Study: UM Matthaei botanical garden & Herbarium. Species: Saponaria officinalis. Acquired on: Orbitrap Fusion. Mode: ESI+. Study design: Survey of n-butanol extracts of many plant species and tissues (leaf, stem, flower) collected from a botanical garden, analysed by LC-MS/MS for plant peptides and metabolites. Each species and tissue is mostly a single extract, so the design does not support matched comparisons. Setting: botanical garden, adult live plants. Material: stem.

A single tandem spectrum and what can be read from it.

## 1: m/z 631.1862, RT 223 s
low abundance (0-10%): 199.0599 [C9H11O5+] / 343.1017 [C15H19O9+] | less abundant (10-40%): 325.0916 [C15H17O8+] | abundant (40-100%): 127.0390 / 181.0494 [C9H9O4+]
Ion C27H35O17+, likely [M+H]+ of C27H34O17; structure open. Likely class: Tannins.
